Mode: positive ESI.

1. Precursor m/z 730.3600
84.081 / 36 = C5H10N+
101.107 / 7 = C5H13N2+
116.071 / 3
120.081 / 3
129.102 / 45 = C6H13N2O+
130.086 / 16 = C6H12NO2+
147.113 / 35 = C6H15N2O2+
167.082 / 10 = C8H11N2O2+
209.128 / 6 = C11H17N2O2+
215.085 / 3
217.134 / 56 = C13H17N2O+
226.155 / 33 = C11H20N3O2+
227.139 / 4
243.080 / 3
244.166 / 96 = C11H22N3O3+
245.129 / 7 = C14H17N2O2+
257.095 / 6
340.133 / 14
391.235 / 3
459.207 / 3
487.201 / 2
488.287 / 9
730.360 / 100 = precursor
ID: C35H52N7O8S+; most likely C35H51N7O8S as [M+H]+. No structure assigned. Class: Carboxylic acids and derivatives. Confidence 0.96. Eluted at 152 s.

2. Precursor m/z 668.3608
86.097 / 4
125.071 / 3
167.082 / 14 = C8H11N2O2+
183.149 / 2
184.108 / 12 = C8H14N3O2+
195.077 / 9 = C9H11N2O3+
201.124 / 7 = C9H17N2O3+
212.103 / 63 = C9H14N3O3+
229.155 / 100 = C11H21N2O3+
245.113 / 4 = C10H17N2O5+
264.134 / 3
267.134 / 3
292.129 / 2
309.144 / 5 = C15H21N2O5+
326.171 / 3
343.198 / 4
423.227 / 3
440.251 / 37
ID: C30H50N7O10+; most likely C30H49N7O10 as [M+H]+. No structure assigned. Class: Peptidomimetics. Confidence 0.98. Eluted at 152 s.

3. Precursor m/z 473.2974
84.081 / 3
86.097 / 100 = C5H12N+
98.060 / 4 = C5H8NO+
102.055 / 4
118.086 / 4
122.071 / 4
126.055 / 3
129.102 / 3
150.058 / 2
183.149 / 45 = C10H19N2O+
197.129 / 6 = C10H17N2O2+
211.144 / 28 = C11H19N2O2+
215.139 / 37 = C10H19N2O3+
229.154 / 3
231.170 / 28 = C11H23N2O3+
235.156 / 5 = C12H19N4O+
243.134 / 49 = C11H19N2O4+
263.145 / 14
324.228 / 3
356.219 / 3
360.195 / 16
ID: C22H41N4O7+; most likely C22H40N4O7 as [M+H]+. No structure assigned. Confidence 0.98. Eluted at 149 s.

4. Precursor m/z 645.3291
86.097 / 83 = C5H12N+
104.053 / 91 = C4H10NS+
153.102 / 9 = C8H13N2O+
171.113 / 9 = C8H15N2O2+
172.116 / 9 = C9H18NS+
175.108 / 7 = C7H15N2O3+
181.097 / 27 = C9H13N2O2+
183.149 / 10 = C10H19N2O+
199.108 / 16 = C9H15N2O3+
201.106 / 10 = C9H17N2OS+
207.101 / 12 = C10H13N3O2+•
209.092 / 29 = C10H13N2O3+
217.137 / 71 = C10H21N2OS+
227.103 / 8 = C10H15N2O4+
229.101 / 12
245.132 / 12 = C11H21N2O2S+
246.123 / 7 = C13H16N3O2+
264.134 / 5 = C13H18N3O3+
288.192 / 10 = C13H26N3O4+
340.133 / 100
344.201 / 5
358.144 / 11 = C15H24N3O5S+
425.222 / 37
447.225 / 12
453.218 / 15
471.228 / 8 = C21H35N4O6S+ loss of C7H14N2O3
510.239 / 13 = C23H36N5O6S+ loss of C5H13NO3
645.329 / 9 = precursor
ID: C28H49N6O9S+; most likely C28H48N6O9S as [M+H]+. No structure assigned. Class: Polypeptides. Confidence 0.94. Eluted at 148 s.
Chance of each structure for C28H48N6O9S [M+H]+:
- CCC(C)C(NC(=O)C(CCSC)NC(=O)C1CCCN1C(=O)C(N)CCC(=O)O)C(=O)NCC(=O)NC(C(=O)O)C(C)C 30%
- CSCCC(NC(=O)C1CCCN1C(=O)C(N)CCC(=O)O)C(=O)NC(CC(C)C)C(=O)NCC(=O)NC(C(=O)O)C(C)C (in silico) 6%
- not listed 64%

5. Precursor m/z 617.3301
86.097 / 14 = C5H12N+
120.081 / 18 = C8H10N+
127.087 / 39 = C6H11N2O+
155.082 / 46 = C7H11N2O2+
183.149 / 100 = C10H19N2O+
211.144 / 61 = C11H19N2O2+
217.134 / 10 = C13H17N2O+
219.134 / 7 = C9H19N2O4+
223.145 / 3
245.129 / 6 = C14H17N2O2+
256.144 / 3
274.155 / 5 = C15H20N3O2+
284.139 / 12 = C16H18N3O2+
298.176 / 5 = C14H24N3O4+
302.150 / 8 = C16H20N3O3+
316.187 / 77 = C14H26N3O5+
370.212 / 2
371.209 / 6 = C20H27N4O3+
399.202 / 5
463.255 / 6 = C23H35N4O6+ loss of C7H10N2O2
484.292 / 8
512.287 / 8 = C27H38N5O5+ loss of C3H7NO3
617.326 / 11 = precursor
ID: C30H45N6O8+; most likely C30H44N6O8 as [M+H]+. No structure assigned. Class: Polypeptides. Confidence 0.98. Eluted at 152 s.
Chance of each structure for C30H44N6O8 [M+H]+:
- CC(C)CC(NC(=O)C1CCCN1C(=O)C(Cc1ccccc1)NC(=O)C1CCCN1C(=O)CN)C(=O)NC(CO)C(=O)O (in silico) 8%
- CCC(C)C(NC(=O)C1CCCN1C(=O)C(Cc1ccccc1)NC(=O)C1CCCN1C(=O)CN)C(=O)NC(CO)C(=O)O (in silico) 8%
- not listed 84%

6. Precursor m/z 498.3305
86.097 / 13 = C5H12N+
127.087 / 15 = C6H11N2O+
155.082 / 29 = C7H11N2O2+
169.134 / 100 = C9H17N2O+
171.113 / 4 = C8H15N2O2+
183.149 / 5 = C10H19N2O+
197.129 / 38 = C10H17N2O2+
211.144 / 4 = C11H19N2O2+
215.139 / 4 = C10H19N2O3+
226.155 / 11 = C11H20N3O2+
229.155 / 3
231.171 / 6 = C11H23N2O3+
254.150 / 14 = C12H20N3O3+
268.165 / 16 = C13H22N3O3+
322.212 / 2
328.223 / 31 = C16H30N3O4+ loss of C8H14N2O2
339.240 / 31 = C17H31N4O3+ loss of C7H13NO3
367.234 / 17 = C18H31N4O4+ loss of C6H13NO2
385.245 / 9 = C18H33N4O5+ loss of C6H11NO
452.321 / 3
480.317 / 3
498.330 / 11 = precursor
ID: C24H44N5O6+; most likely C24H43N5O6 as [M+H]+. No structure assigned. Confidence 0.99. Eluted at 155 s.

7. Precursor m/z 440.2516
86.097 / 5 = C5H12N+
125.071 / 6 = C6H9N2O+
167.082 / 18 = C8H11N2O2+
183.149 / 9 = C10H19N2O+
184.108 / 10 = C8H14N3O2+
184.153 / 4
195.076 / 12 = C9H11N2O3+
211.144 / 5 = C11H19N2O2+
212.103 / 40 = C9H14N3O3+
212.147 / 5
229.155 / 100 = C11H21N2O3+
230.158 / 6
239.139 / 3
264.134 / 5 = C13H18N3O3+ loss of C7H16N2O3
267.134 / 3
309.144 / 7
326.171 / 3
326.208 / 5 = C16H28N3O4+ loss of C4H6N2O2
327.211 / 11
343.198 / 3
440.250 / 6 = precursor
ID: The ion is C20H34N5O6+. Possibly formed in the source. Confidence 0.98. Eluted at 146 s.

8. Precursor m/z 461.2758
86.095 / 1
110.070 / 3 = C3H9N3Na+
138.053 / 4 = C5H9NNaO2+
154.084 / 5 = C6H13NNaO2+
169.134 / 1
197.129 / 1
223.156 / 1 = C11H19N4O+
233.126 / 3 = C11H18N2NaO2+
246.122 / 1
251.136 / 15 = C8H19N4O5+
318.215 / 7 = C16H29N3NaO2+ loss of C6H9NO3
328.200 / 1
346.173 / 1
346.210 / 2 = C17H29N3NaO3+ loss of C5H9NO2
348.190 / 4 = C16H27N3NaO4+ loss of C6H11NO
364.187 / 2 = C18H26N3O5+ loss of C4H12NNa
364.221 / 35 = C17H31N3NaO4+ loss of C5H7NO
433.281 / 1
461.275 / 100 = precursor
ID: C22H38N4NaO5+; most likely C22H38N4O5 as [M+Na]+. No structure assigned. Class: Polypeptides. Confidence 0.99. Eluted at 150 s.
Chance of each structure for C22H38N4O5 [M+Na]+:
- CC(C)CC(N)C(=O)N1CCCC1C(=O)NC(CC(C)C)C(=O)N1CCCC1C(=O)O (in silico) 7%
- CCC(C)C(NC(=O)C1CCCN1C(=O)C(N)CC(C)C)C(=O)N1CCCC1C(=O)O (in silico) 5%
- CCC(C)C(N)C(=O)N1CCCC1C(=O)NC(CC(C)C)C(=O)N1CCCC1C(=O)O (in silico) 3%
- not listed 85%

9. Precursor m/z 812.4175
86.097 / 48 = C5H12N+
87.055 / 3
115.087 / 4
116.071 / 3
147.076 / 3
167.082 / 18 = C8H11N2O2+
183.149 / 67 = C10H19N2O+
184.108 / 12 = C8H14N3O2+
189.123 / 9 = C8H17N2O3+
195.076 / 13 = C9H11N2O3+
197.128 / 3
203.067 / 3
211.144 / 32 = C11H19N2O2+
212.103 / 100 = C9H14N3O3+
226.120 / 3
229.155 / 12 = C11H21N2O3+
232.119 / 4
244.129 / 9 = C10H18N3O4+
264.133 / 3
286.176 / 69 = C13H24N3O4+
300.118 / 3
309.154 / 9
325.189 / 3
415.219 / 3
422.241 / 10
440.251 / 3
480.243 / 3
497.273 / 52
ID: The ion is C35H58N9O13+. Confidence 0.94. Eluted at 142 s.

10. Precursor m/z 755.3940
86.097 / 26 = C5H12N+
115.087 / 3
125.071 / 3
167.082 / 16 = C8H11N2O2+
183.149 / 4
184.108 / 12 = C8H14N3O2+
195.076 / 8 = C9H11N2O3+
203.067 / 3
212.103 / 66 = C9H14N3O3+
229.155 / 100 = C11H21N2O3+
264.135 / 3
300.118 / 2
309.145 / 5
316.150 / 3
343.199 / 3
440.251 / 42
527.248 / 4
ID: C33H55N8O12+; most likely C33H54N8O12 as [M+H]+. No structure assigned. Confidence 0.95. Eluted at 145 s.

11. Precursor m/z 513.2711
86.097 / 2 = C5H12N+
110.071 / 4 = C5H8N3+
120.081 / 2 = C8H10N+
126.091 / 4 = C7H12NO+
136.076 / 2 = C8H10NO+
138.053 / 9 = C5H9NNaO2+
158.058 / 4 = C8H9NNaO+
169.134 / 4 = C9H17N2O+
170.137 / 3
197.129 / 3 = C10H17N2O2+
198.132 / 3
204.063 / 3 = C9H11NNaO3+
217.134 / 2 = C13H17N2O+
218.137 / 1
229.155 / 7 = C11H21N2O3+
237.121 / 1
245.128 / 1
246.131 / 1
251.135 / 3 = C8H19N4O5+
257.132 / 4 = C20H17+
268.166 / 2
269.169 / 2
285.124 / 2 = C16H17N2O3+
303.131 / 21
400.185 / 43 = C19H27N3NaO5+ loss of C6H11NO
406.219 / 2
485.296 / 1
513.269 / 100 = precursor
ID: C25H38N4NaO6+; most likely C25H38N4O6 as [M+Na]+. No structure assigned. Class: Carboxylic acids and derivatives. Confidence 0.96. Eluted at 141 s.
Chance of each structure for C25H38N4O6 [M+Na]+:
- tyrosyl-l-valyl-l-prolyl-l-leucine, CC(C)CC(NC(=O)C1CCCN1C(=O)C(NC(=O)C(N)Cc1ccc(O)cc1)C(C)C)C(=O)O 20%
- CCC(C)C(NC(=O)C1CCCN1C(=O)C(NC(=O)C(N)Cc1ccc(O)cc1)C(C)C)C(=O)O (in silico) 3%
- not listed 77%

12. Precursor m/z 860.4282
129.102 / 1
336.167 / 1
359.207 / 4
373.221 / 2
393.193 / 2
405.215 / 1
421.187 / 1
445.207 / 1
462.233 / 2
501.281 / 1
502.262 / 2
527.299 / 3
536.248 / 1
599.284 / 1
603.327 / 21
616.311 / 1
649.332 / 3
674.348 / 1
700.380 / 1
745.404 / 3
746.386 / 11
771.417 / 19
799.418 / 1
815.412 / 1
816.445 / 2
843.403 / 29 = C41H56N8NaO10+ loss of NH3
860.429 / 100 = precursor
ID: C41H59N9NaO10+; most likely C41H59N9O10 as [M+Na]+. No structure assigned. Class: Peptidomimetics. Confidence 0.97. Eluted at 152 s.
Chance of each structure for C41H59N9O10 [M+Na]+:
- CCC(C)C(NC(=O)C1CCCN1C(=O)CNC(=O)C1CCCN1C(=O)C(Cc1ccccc1)NC(=O)C1CCCN1)C(=O)N1CCCC1C(=O)NC(CC(N)=O)C(=O)O 22%
- CC(C)CC(NC(=O)C1CCCN1C(=O)CNC(=O)C1CCCN1C(=O)C(Cc1ccccc1)NC(=O)C1CCCN1)C(=O)N1CCCC1C(=O)NC(CC(N)=O)C(=O)O (in silico) 9%
- not listed 69%

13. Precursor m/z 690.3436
155.042 / 2 = C4H8N2NaO3+
165.027 / 1
234.085 / 2
235.069 / 4 = C9H12N2NaO4+
250.153 / 2 = C11H21N3NaO2+
251.136 / 1
252.096 / 6 = C9H15N3NaO4+
302.147 / 2
303.179 / 1
319.174 / 6
330.143 / 1
347.170 / 5
348.153 / 6
349.149 / 9
365.180 / 11
373.184 / 1
412.219 / 1
434.202 / 2
462.234 / 30
463.181 / 1
480.209 / 2
516.244 / 2
575.317 / 37 = C26H44N6NaO7+ loss of C4H5NO3
577.260 / 11 = C24H38N6NaO9+ loss of C6H11NO
629.328 / 2 = C29H46N6NaO8+ loss of CH3NO2
673.323 / 1
690.344 / 100 = precursor
ID: C30H49N7NaO10+; most likely C30H49N7O10 as [M+Na]+. No structure assigned. Confidence 0.99. Eluted at 145 s.

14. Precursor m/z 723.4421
86.097 / 10 = C5H12N+
130.050 / 4
143.118 / 8 = C7H15N2O+
147.077 / 23 = C5H11N2O3+
169.098 / 3
169.134 / 18 = C9H17N2O+
171.113 / 12 = C8H15N2O2+
183.149 / 3
195.150 / 2
197.129 / 7 = C10H17N2O2+
211.144 / 4
227.103 / 6 = C10H15N2O4+
244.129 / 100 = C10H18N3O4+
266.186 / 3
268.166 / 6 = C13H22N3O3+
284.196 / 5
310.213 / 3
338.207 / 3
367.235 / 3
381.250 / 6
440.251 / 15 = C20H34N5O6+
452.325 / 3
480.319 / 5
ID: C34H59N8O9+; most likely C34H58N8O9 as [M+H]+. No structure assigned. Confidence 0.95. Eluted at 144 s.

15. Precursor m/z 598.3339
84.081 / 1 = C5H10N+
86.096 / 1 = C5H12N+
110.071 / 1 = C5H8N3+
129.102 / 1
132.053 / 2 = C5H7N3Na+
138.052 / 1
154.084 / 1
245.138 / 2
251.136 / 2
273.132 / 1
291.142 / 4
346.176 / 1
348.190 / 2
364.222 / 1
369.204 / 1
387.210 / 1
388.196 / 12 = C17H27N5NaO4+
455.274 / 12 = C22H36N6NaO3+ loss of C6H9NO3
461.275 / 1
483.271 / 1
501.280 / 20 = C23H38N6NaO5+ loss of C5H7NO
554.342 / 1 = C27H45N7NaO4+ loss of CO2
570.340 / 1 = C27H45N7NaO5+ loss of CO
598.333 / 100 = precursor
ID: C28H45N7NaO6+; most likely C28H45N7O6 as [M+Na]+. No structure assigned. Confidence 1.00. Eluted at 143 s.
Chance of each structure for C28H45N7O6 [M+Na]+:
- CC(C)CC(NC(=O)C1CCCN1C(=O)C(CC(C)C)NC(=O)C(N)Cc1cnc[nH]1)C(=O)N1CCCC1C(=O)O 30%
- CCC(C)C(NC(=O)C1CCCN1C(=O)C(NC(=O)C(N)Cc1cnc[nH]1)C(C)CC)C(=O)N1CCCC1C(=O)O (in silico) 4%
- not listed 66%

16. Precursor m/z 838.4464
86.097 / 4
120.081 / 7 = C8H10N+
127.087 / 10 = C6H11N2O+
133.061 / 4 = C4H9N2O3+
155.082 / 87 = C7H11N2O2+
183.077 / 5 = C8H11N2O3+
183.149 / 100 = C10H19N2O+
211.144 / 6 = C11H19N2O2+
213.087 / 8 = C9H13N2O4+
217.134 / 28 = C13H17N2O+
230.114 / 59 = C9H16N3O4+
240.171 / 23 = C12H22N3O2+
245.128 / 17 = C14H17N2O2+
250.155 / 3
252.134 / 37 = C12H18N3O3+
257.129 / 3
268.166 / 4
337.223 / 85
365.219 / 40
399.202 / 4
434.275 / 5 = C21H40NO8+
440.251 / 3
484.292 / 3
577.299 / 7 = C27H41N6O8+
581.345 / 4
594.325 / 52 = C27H44N7O8+
609.340 / 12
838.447 / 23 = precursor
ID: C41H60N9O10+; most likely C41H59N9O10 as [M+H]+. No structure assigned. Class: Peptidomimetics. Confidence 0.95. Eluted at 152 s.
Chance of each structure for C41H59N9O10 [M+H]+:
- CCC(C)C(NC(=O)C1CCCN1C(=O)CNC(=O)C1CCCN1C(=O)C(Cc1ccccc1)NC(=O)C1CCCN1)C(=O)N1CCCC1C(=O)NC(CC(N)=O)C(=O)O 45%
- CC(C)CC(NC(=O)C1CCCN1C(=O)CNC(=O)C1CCCN1C(=O)C(Cc1ccccc1)NC(=O)C1CCCN1)C(=O)N1CCCC1C(=O)NC(CC(N)=O)C(=O)O (in silico) 4%
- not listed 51%

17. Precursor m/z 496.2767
86.097 / 4
114.091 / 2
115.087 / 4
169.061 / 4
183.077 / 12 = C8H11N2O3+
183.149 / 64 = C10H19N2O+
211.144 / 6 = C11H19N2O2+
238.119 / 6 = C11H16N3O3+
266.114 / 54 = C12H16N3O4+
328.223 / 5 = C16H30N3O4+ loss of C7H8N2O3
351.203 / 100 = C17H27N4O4+ loss of C6H11NO3
379.198 / 14 = C18H27N4O5+ loss of C5H11NO2
450.272 / 2
ID: C23H38N5O7+; most likely C23H37N5O7 as [M+H]+. No structure assigned. Class: Polypeptides. Confidence 0.98. Eluted at 142 s.
Chance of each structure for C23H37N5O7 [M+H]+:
- CCC(C)C(NC(=O)C1CCCN1C(=O)CNC(=O)C1CCC(=O)N1)C(=O)NC(C(=O)O)C(C)C (in silico) 15%
- CC(C)CC(NC(=O)C1CCCN1C(=O)CNC(=O)C1CCC(=O)N1)C(=O)NC(C(=O)O)C(C)C (in silico) 4%
- not listed 81%

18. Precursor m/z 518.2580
86.096 / 2
209.053 / 2
306.106 / 49
373.185 / 14 = C17H26N4NaO4+ loss of C6H11NO3
401.179 / 2 = C18H26N4NaO5+ loss of C5H11NO2
419.191 / 60 = C18H28N4NaO6+ loss of C5H9NO
518.258 / 100 = precursor
ID: C23H37N5NaO7+; most likely C23H37N5O7 as [M+Na]+. No structure assigned. Class: Polypeptides. Confidence 0.98. Eluted at 143 s.
Chance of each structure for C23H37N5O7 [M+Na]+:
- CCC(C)C(NC(=O)C1CCCN1C(=O)CNC(=O)C1CCC(=O)N1)C(=O)NC(C(=O)O)C(C)C (in silico) 15%
- CC(C)CC(NC(=O)C1CCCN1C(=O)CNC(=O)C1CCC(=O)N1)C(=O)NC(C(=O)O)C(C)C (in silico) 7%
- not listed 78%

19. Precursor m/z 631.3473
86.097 / 18 = C5H12N+
116.071 / 6 = C5H10NO2+
120.081 / 17 = C8H10N+
127.087 / 40 = C6H11N2O+
155.082 / 47 = C7H11N2O2+
183.149 / 100 = C10H19N2O+
211.144 / 58 = C11H19N2O2+
212.103 / 3
215.139 / 4 = C10H19N2O3+
217.134 / 10 = C13H17N2O+
223.144 / 3
229.097 / 5 = C13H13N2O2+
229.155 / 6 = C11H21N2O3+
233.150 / 6 = C10H21N2O4+
245.129 / 7 = C14H17N2O2+
256.145 / 3
274.155 / 4
284.139 / 15 = C16H18N3O2+
302.150 / 8 = C16H20N3O3+
312.191 / 10 = C15H26N3O4+
330.202 / 62 = C15H28N3O5+
370.213 / 3
371.208 / 6
399.204 / 6 = C21H27N4O4+
477.271 / 6 = C24H37N4O6+ loss of C7H10N2O2
484.293 / 8
512.287 / 9 = C27H38N5O5+ loss of C4H9NO3
631.344 / 8 = precursor
ID: C31H47N6O8+; most likely C31H46N6O8 as [M+H]+. No structure assigned. Confidence 0.97. Eluted at 154 s.

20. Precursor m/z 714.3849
84.081 / 3
86.097 / 18 = C5H12N+
120.081 / 9 = C8H10N+
127.087 / 13 = C6H11N2O+
129.102 / 3
155.082 / 66 = C7H11N2O2+
183.149 / 83 = C10H19N2O+
211.144 / 24 = C11H19N2O2+
217.134 / 27 = C13H17N2O+
219.135 / 4
229.155 / 3
240.171 / 13 = C12H22N3O2+
245.129 / 14 = C14H17N2O2+
252.134 / 17 = C12H18N3O3+
268.166 / 9 = C13H22N3O3+
316.187 / 24 = C14H26N3O5+
337.224 / 44
365.219 / 30 = C18H29N4O4+
373.209 / 7 = C16H29N4O6+
399.203 / 4
470.261 / 100 = C21H36N5O7+
609.340 / 4
617.333 / 6
714.384 / 28 = precursor
ID: C35H52N7O9+; most likely C35H51N7O9 as [M+H]+. No structure assigned. Class: Polypeptides. Confidence 0.99. Eluted at 149 s.
Chance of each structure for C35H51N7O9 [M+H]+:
- CCC(C)C(NC(=O)C1CCCN1C(=O)CNC(=O)C1CCCN1C(=O)C(Cc1ccccc1)NC(=O)C1CCCN1)C(=O)NC(CO)C(=O)O (in silico) 13%
- not listed 87%

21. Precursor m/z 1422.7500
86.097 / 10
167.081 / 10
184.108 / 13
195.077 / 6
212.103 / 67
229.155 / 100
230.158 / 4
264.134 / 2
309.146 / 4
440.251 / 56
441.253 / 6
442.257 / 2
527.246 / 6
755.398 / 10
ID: Unknown. Eluted at 145 s.

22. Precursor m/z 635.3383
86.097 / 21 = C5H12N+
89.060 / 2
98.060 / 4
126.055 / 6 = C6H8NO2+
167.118 / 2
181.097 / 2
183.150 / 7 = C10H19N2O+
195.113 / 5 = C10H15N2O2+
199.108 / 4 = C9H15N2O3+
211.144 / 7 = C11H19N2O2+
217.119 / 53 = C9H17N2O4+
294.179 / 2
296.160 / 13
314.171 / 100 = C14H24N3O5+
391.236 / 6 = C20H31N4O4+
419.229 / 5
427.256 / 7 = C20H35N4O6+
536.246 / 2
617.331 / 4
ID: C30H47N6O9+; most likely C30H46N6O9 as [M+H]+. No structure assigned. Class: Polypeptides. Confidence 0.94. Eluted at 148 s.
Chance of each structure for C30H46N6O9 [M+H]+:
- CC(C)CC(NC(=O)C1CCCN1C(=O)C1CCC(=O)N1)C(=O)N1CCCC1C(=O)N1CCCC1C(=O)NC(C(=O)O)C(C)O (in silico) 13%
- CCC(C)C(NC(=O)C1CCCN1C(=O)C1CCC(=O)N1)C(=O)N1CCCC1C(=O)N1CCCC1C(=O)NC(C(=O)O)C(C)O (in silico) 3%
- not listed 84%

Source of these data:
Source: Bacillus subtilis
MS platform: Q Exactive
Run details: material: whole cells; medium: LB
Title: Bacilus subtilis fungus interaction II
